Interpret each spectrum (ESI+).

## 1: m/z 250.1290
84.045   9 = C4H6NO+, 86.060   9 = C4H8NO+, 96.045   20 = C5H6NO+, 97.029   61 = C5H5O2+, 98.060   9 = C5H8NO+, 104.071   32 = C4H10NO2+,
114.055   17 = C5H8NO2+, 115.039   24 = C5H7O3+, 126.055   28 = C6H8NO2+, 138.055   100 = C7H8NO2+, 168.066   29 = C8H10NO3+, 200.092   13 = C9H14NO4+,
218.103   42 = C9H16NO5+, 232.101   10
Call: Ion C10H20NO6+, likely [M+H]+ of C10H19NO6; structure open. Eluted at 0.9 min.

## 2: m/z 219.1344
83.061   9 = C4H7N2+, 96.044   21 = C5H6NO+, 110.060   7 = C6H8NO+, 113.071   25 = C5H9N2O+, 125.071   29 = C6H9N2O+, 128.071   6 = C6H10NO2+,
139.059   11, 169.098   6 = C8H13N2O2+, 170.081   6 = C8H12NO3+, 172.943   25, 187.108   100 = C8H15N2O3+, 190.953   28,
195.959   6, 219.134   34 = C9H19N2O4+ precursor
Call: Ion formula C9H19N2O4+; adduct and structure open. Eluted at 0.9 min.

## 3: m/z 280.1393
104.071   10 = C4H10NO2+, 110.060   12 = C6H8NO+, 126.055   15 = C6H8NO2+, 128.071   13 = C6H10NO2+, 144.066   13 = C6H10NO3+, 146.081   12 = C6H12NO3+,
152.071   12 = C8H10NO2+, 170.081   13 = C8H12NO3+, 212.091   20 = C10H14NO4+, 230.103   53 = C10H16NO5+, 234.111   12, 248.113   100 = C10H18NO6+,
262.106   24, 263.105   12
Call: Ion C11H22NO7+, likely [M+H]+ of C11H21NO7; structure open. Class: Organooxygen compounds. Eluted at 1.0 min.

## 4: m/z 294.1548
83.049   12 = C5H7O+, 111.044   24 = C6H7O2+, 116.071   14 = C5H10NO2+, 128.071   25 = C6H10NO2+, 129.055   17 = C6H9O3+, 134.081   12 = C5H12NO3+,
208.984   14, 212.092   11 = C10H14NO4+, 244.118   38 = C11H18NO5+, 252.974   21, 262.129   100 = C11H20NO6+, 276.086   12,
276.127   13, 277.119   13
Call: Ion C12H24NO7+, likely [M+H]+ of C12H23NO7; structure open. Eluted at 1.1 min.

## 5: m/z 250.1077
111.044   4 = C6H7O2+, 124.076   7 = C7H10NO+, 126.055   10 = C6H8NO2+, 138.055   16 = C7H8NO2+, 140.071   6 = C7H10NO2+, 141.055   4 = C7H9O3+,
158.081   6 = C7H12NO3+, 168.066   5 = C8H10NO3+, 182.081   8 = C9H12NO3+, 200.092   10 = C9H14NO4+, 204.102   6 = C12H14NO2+, 218.102   12,
232.097   8 = C13H14NO3+, 250.108   100 = C13H16NO4+ precursor
Call: Ion formula C13H16NO4+; adduct and structure open. Eluted at 1.1 min.

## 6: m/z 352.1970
83.049   16 = C5H7O+, 85.029   24 = C4H5O2+, 88.076   31 = C4H10NO+, 97.065   15 = C6H9O+, 98.060   15 = C5H8NO+, 112.076   15 = C6H10NO+,
142.086   13 = C7H12NO2+, 143.070   16 = C7H11O3+, 160.097   100 = C7H14NO3+, 174.113   75 = C8H16NO3+, 320.170   25 = C14H26NO7+, 334.094   15,
334.135   27, 335.124   20
Call: Ion C15H30NO8+, likely [M+H]+ of C15H29NO8; structure open. Eluted at 2.4 min.

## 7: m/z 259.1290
88.076   23 = C4H10NO+, 99.044   6 = C5H7O2+, 136.039   5 = C7H6NO2+, 140.071   6 = C7H10NO2+, 168.065   4 = C8H10NO3+, 185.092   14 = C8H13N2O3+,
186.076   6 = C8H12NO4+, 217.119   100 = C9H17N2O4+
Call: Ion C11H19N2O5+, likely [M+H]+ of C11H18N2O5; structure open. Eluted at 2.8 min.

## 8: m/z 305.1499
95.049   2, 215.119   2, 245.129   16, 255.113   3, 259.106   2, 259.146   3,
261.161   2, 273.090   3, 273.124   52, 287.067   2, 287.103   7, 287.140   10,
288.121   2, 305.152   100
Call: No confident match or formula. Eluted at 3.4 min.

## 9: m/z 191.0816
147.055   60 = C8H7N2O+, 173.071   25 = C10H9N2O+, 191.082   100 = C10H11N2O2+ precursor
Call: Best ion formula, uncertain: C10H11N2O2+. Eluted at 3.6 min.

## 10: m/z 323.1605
124.076   6 = C7H10NO+, 202.123   7 = C13H16NO+, 245.130   9, 246.113   6 = C14H16NO3+, 273.124   22 = C15H17N2O3+, 274.108   11 = C15H16NO4+,
277.113   6, 287.137   10, 291.098   8, 291.134   18 = C15H19N2O4+, 305.111   17, 305.149   31 = C16H21N2O4+,
306.134   6 = C16H20NO5+, 323.160   100 = C16H23N2O5+ precursor
Call: Ion formula C16H23N2O5+; adduct and structure open. Eluted at 3.7 min.

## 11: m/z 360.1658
219.102   29 = C13H15O3+, 233.118   28 = C14H17O3+, 247.096   27 = C14H15O4+, 261.113   38 = C15H17O4+, 265.107   35 = C14H17O5+, 279.123   67 = C15H19O5+,
289.107   26 = C16H17O5+, 293.102   23 = C15H17O6+, 297.097   28 = C14H17O7+, 297.133   42 = C15H21O6+, 307.118   68 = C16H19O6+, 325.092   32,
325.128   100 = C16H21O7+, 343.138   42 = C16H23O8+
Call: Ion C16H26NO8+, likely [M+NH4]+ of C16H22O8; structure open. Eluted at 4.1 min.

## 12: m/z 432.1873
259.097   35, 273.112   37 = C16H17O4+, 287.128   38 = C17H19O4+, 291.123   40 = C16H19O5+, 319.118   41 = C17H19O6+, 333.133   69 = C18H21O6+,
351.107   48 = C17H19O8+, 351.145   82 = C18H23O7+, 361.128   57 = C19H21O7+, 365.123   35 = C18H21O8+, 369.158   37, 379.139   100 = C19H23O8+,
397.112   52, 397.155   93
Call: Ion C19H30NO10+, likely [M+NH4]+ of C19H26O10; structure open. Eluted at 4.4 min.

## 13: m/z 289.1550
175.087   100 = C10H11N2O+, 257.129   28 = C15H17N2O2+, 289.155   69 = C16H21N2O3+ precursor
Call: Level 4: C16H20N2O3 | [M+H]+. Eluted at 4.6 min.

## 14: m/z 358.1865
127.075   29 = C7H11O2+, 161.060   16 = C10H9O2+, 179.070   46 = C10H11O3+, 231.102   14 = C14H15O3+, 259.133   14 = C16H19O3+, 263.092   17 = C14H15O5+,
277.107   28 = C15H17O5+, 277.143   28 = C16H21O4+, 295.118   33 = C15H19O6+, 305.103   20, 305.138   100 = C17H21O5+, 323.112   50,
323.149   40 = C17H23O6+, 341.123   28
Call: Ion C17H28NO7+, likely [M+NH4]+ of C17H24O7; structure open. Eluted at 4.7 min.

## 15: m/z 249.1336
83.049   20 = C5H7O+, 97.065   11 = C6H9O+, 111.044   100 = C6H7O2+, 115.076   69 = C6H11O2+, 129.055   50 = C6H9O3+, 143.070   43 = C7H11O3+,
155.070   46 = C8H11O3+, 161.081   51 = C7H13O4+, 161.096   12, 173.081   31 = C8H13O4+, 187.097   48 = C9H15O4+, 189.089   11,
203.106   14, 217.109   40
Call: Ion C11H21O6+, likely [M+H]+ of C11H20O6; structure open. Eluted at 4.8 min.
Candidates for C11H20O6 [M+H]+, with the chance of each: 6-O-[2-(2-hydroxyethoxy)ethyl] 1-O-methyl hexanedioate, COC(=O)CCCCC(=O)OCCOCCO (in silico) 0.13; O=C(O)CCCCCC(=O)OCCOCCO (in silico) 0.04; none of these 0.83

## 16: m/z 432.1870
231.101   36 = C14H15O3+, 273.112   41 = C16H17O4+, 291.123   48 = C16H19O5+, 305.102   35 = C16H17O6+, 305.139   39 = C17H21O5+, 319.118   57 = C17H19O6+,
333.134   56 = C18H21O6+, 337.129   56 = C17H21O7+, 351.144   91 = C18H23O7+, 361.127   35 = C19H21O7+, 365.124   47 = C18H21O8+, 369.157   35,
379.138   100 = C19H23O8+, 397.150   89 = C19H25O9+
Call: Ion formula C19H30NO10+; adduct and structure open. Eluted at 4.9 min.

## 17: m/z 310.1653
190.123   21 = C12H16NO+, 218.118   41 = C13H16NO2+, 246.113   100 = C14H16NO3+, 275.128   4, 278.139   70 = C15H20NO4+, 292.120   5,
292.155   3, 293.139   6 = C16H21O5+, 310.165   71 = C16H24NO5+ precursor
Call: Ion formula C16H24NO5+; adduct and structure open. Eluted at 5.0 min.

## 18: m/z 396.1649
287.128   38 = C17H19O4+, 297.149   28, 315.122   56 = C18H19O5+, 315.159   42, 333.133   56 = C18H21O6+, 343.117   30 = C19H19O6+,
343.155   54, 361.128   89 = C19H21O7+, 361.165   86, 364.138   29 = C18H22NO7+, 378.155   43 = C19H24NO7+, 379.139   100 = C19H23O8+,
379.178   57, 396.166   31 = C19H26NO8+ precursor
Call: Ion formula C19H26NO8+; adduct and structure open. Eluted at 5.1 min.

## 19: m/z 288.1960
174.128   2 = C12H16N+, 193.086   2, 197.120   5 = C14H15N+•, 209.120   2, 212.143   33 = C15H18N+, 221.081   2,
225.112   2, 239.091   2, 252.175   5 = C18H22N+, 253.107   4, 253.144   1, 270.185   11 = C18H24NO+,
271.118   2, 288.196   100 = C18H26NO2+ precursor
Call: Ion formula C18H26NO2+; adduct and structure open. Eluted at 5.3 min.

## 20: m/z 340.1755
217.123   26 = C14H17O2+, 231.138   21 = C15H19O2+, 245.117   31 = C15H17O3+, 259.133   39 = C16H19O3+, 263.128   25 = C15H19O4+, 277.143   50 = C16H21O4+,
287.128   28 = C17H19O4+, 287.164   25, 291.123   25 = C16H19O5+, 305.138   90 = C17H21O5+, 305.175   43, 317.113   96,
323.149   100 = C17H23O6+, 323.185   30
Call: Ion C17H26NO6+, likely [M+NH4]+ of C17H22O6; structure open. Eluted at 6.3 min.

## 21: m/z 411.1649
157.101   18 = C12H13+, 227.108   18, 245.118   23 = C15H17O3+, 269.117   17 = C17H17O3+, 273.113   20 = C16H17O4+, 315.160   19 = C19H23O4+,
329.175   18, 333.133   19 = C18H21O6+, 347.185   18, 375.139   18, 376.187   19, 393.146   20,
393.191   17, 411.167   100 = C20H27O9+ precursor
Call: Ion formula C20H27O9+; adduct and structure open. Eluted at 6.4 min.

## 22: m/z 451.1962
107.086   80 = C8H11+, 109.065   83 = C7H9O+, 123.080   62, 145.101   72 = C11H13+, 159.117   74 = C12H15+, 201.090   63,
229.122   67 = C15H17O2+, 355.154   75 = C21H23O5+, 369.170   67 = C22H25O5+, 373.165   69 = C21H25O6+, 387.179   68, 401.160   80 = C22H25O7+,
433.185   100 = C23H29O8+, 434.188   61
Call: Ion C23H31O9+, likely [M+H]+ of C23H30O9; structure open. Eluted at 6.8 min.

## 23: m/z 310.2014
137.096   98 = C9H13O+, 211.133   100 = C12H19O3+, 247.133   3, 275.128   5, 275.164   3, 293.138   8,
293.174   3, 310.202   21 = C17H28NO4+ precursor
Call: Ion formula C17H28NO4+; adduct and structure open. Eluted at 6.8 min.

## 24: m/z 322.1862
95.086   35 = C7H11+, 107.085   19 = C8H11+, 135.080   22 = C9H11O+, 163.075   42 = C10H11O2+, 167.107   30 = C10H15O2+, 177.091   53 = C11H13O2+,
181.086   16, 191.070   16 = C11H11O3+, 205.086   41 = C12H13O3+, 223.097   62 = C12H15O4+, 241.107   100 = C12H17O5+, 273.134   90 = C13H21O6+,
287.164   18, 305.175   22
Call: Ion C14H28NO7+, likely [M+NH4]+ of C14H24O7; structure open. Eluted at 7.2 min.

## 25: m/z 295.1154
151.037   8 = C6H8NaO3+, 167.068   11 = C7H12NaO3+, 175.111   4 = C12H15O+, 189.128   3, 203.107   5 = C13H15O2+, 217.122   5,
221.080   4, 231.138   4, 235.096   4 = C13H15O4+, 235.132   4, 237.110   4 = C11H18NaO4+, 263.127   3,
277.144   6, 295.116   100 = C13H20NaO6+ precursor
Call: Ion C13H20NaO6+, likely [M+Na]+ of C13H20O6; structure open. Eluted at 7.2 min.

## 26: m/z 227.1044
81.070   4 = C6H9+, 90.977   12, 107.086   6 = C8H11+, 109.065   5 = C7H9O+, 111.081   4 = C7H11O+, 121.101   8 = C9H13+,
123.080   12, 149.096   16 = C10H13O+, 167.108   5 = C10H15O2+, 169.086   4, 177.091   4 = C11H13O2+, 191.107   4 = C12H15O2+,
195.102   8, 227.105   100 = C13H16NaO2+ precursor
Call: Ion formula C13H16NaO2+; adduct and structure open. Another ion of the same compound would help confirm this. Eluted at 7.9 min.

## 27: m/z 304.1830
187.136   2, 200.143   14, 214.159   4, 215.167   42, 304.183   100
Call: No annotation. Eluted at 8.2 min.

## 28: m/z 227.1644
81.070   26 = C6H9+, 91.054   18 = C7H7+, 95.086   15 = C7H11+, 97.065   20 = C6H9O+, 107.086   27 = C8H11+, 111.081   17 = C7H11O+,
125.096   23 = C8H13O+, 131.086   24 = C10H11+, 133.101   100 = C10H13+, 149.133   22 = C11H17+, 163.148   18 = C12H19+, 173.133   87 = C13H17+,
191.143   38 = C13H19O+, 209.154   91 = C13H21O2+
Call: Ion formula C13H23O3+; adduct and structure open. Eluted at 8.2 min.

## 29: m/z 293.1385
119.086   19 = C9H11+, 145.101   20 = C11H13+, 159.117   20 = C12H15+, 173.096   26 = C12H13O+, 187.112   27 = C13H15O+, 191.106   20 = C12H15O2+,
201.091   23 = C13H13O2+, 215.107   26 = C14H15O2+, 233.117   38 = C14H17O3+, 247.170   22, 261.111   23 = C15H17O4+, 275.130   32,
275.161   29, 293.137   100 = C16H21O5+ precursor
Call: Ion formula C16H21O5+; adduct and structure open. Eluted at 8.3 min.

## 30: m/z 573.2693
81.034   100 = C5H5O+, 111.044   10 = C6H7O2+, 123.042   10, 123.080   4, 139.039   7 = C7H7O3+, 161.096   6 = C11H13O+,
189.091   12 = C12H13O2+, 197.096   4, 211.111   4, 225.091   5 = C15H13O2+, 345.133   21 = C19H21O6+, 375.145   4,
485.219   4 = C27H33O8+, 573.264   19 = C31H41O10+ precursor
Call: Ion formula C31H41O10+; adduct and structure open. Eluted at 8.5 min.

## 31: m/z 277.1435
107.085   13 = C8H11+, 123.044   14 = C7H7O2+, 157.101   14 = C12H13+, 171.117   15 = C13H15+, 175.112   14 = C12H15O+, 189.127   17 = C13H17O+,
203.107   15 = C13H15O2+, 217.086   14 = C13H13O3+, 217.122   27 = C14H17O2+, 231.138   13 = C15H19O2+, 235.133   16 = C14H19O3+, 245.117   19 = C15H17O3+,
259.170   16, 277.143   100 = C16H21O4+ precursor
Call: Ion formula C16H21O4+; adduct and structure open. Eluted at 8.8 min.

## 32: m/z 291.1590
109.065   16 = C7H9O+, 159.117   18 = C12H15+, 171.117   22 = C13H15+, 185.096   16 = C13H13O+, 203.106   17 = C13H15O2+, 213.127   17 = C15H17O+,
231.102   25 = C14H15O3+, 231.138   31 = C15H19O2+, 245.154   29 = C16H21O2+, 259.095   16, 259.133   16 = C16H19O3+, 273.149   35 = C17H21O3+,
273.184   16, 291.158   100 = C17H23O4+ precursor
Call: Ion formula C17H23O4+; adduct and structure open. Eluted at 9.0 min.

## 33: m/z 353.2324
105.070   22 = C8H9+, 107.085   22 = C8H11+, 123.042   23, 123.081   26, 159.117   36 = C12H15+, 171.117   32 = C13H15+,
173.133   39 = C13H17+, 183.117   20 = C14H15+, 193.084   21, 233.154   74 = C15H21O2+, 271.206   68 = C19H27O+, 289.216   100 = C19H29O2+,
317.211   40 = C20H29O3+, 336.146   20
Call: Ion formula C20H33O5+; adduct and structure open. Eluted at 9.2 min.

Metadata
Source given for the study: environmental samples
Mass spectrometer: Q Exactive
Preparation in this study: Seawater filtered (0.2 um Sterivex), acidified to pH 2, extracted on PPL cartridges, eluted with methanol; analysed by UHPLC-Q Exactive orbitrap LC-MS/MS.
Extract: PPL solid-phase extraction, methanol eluate
Material: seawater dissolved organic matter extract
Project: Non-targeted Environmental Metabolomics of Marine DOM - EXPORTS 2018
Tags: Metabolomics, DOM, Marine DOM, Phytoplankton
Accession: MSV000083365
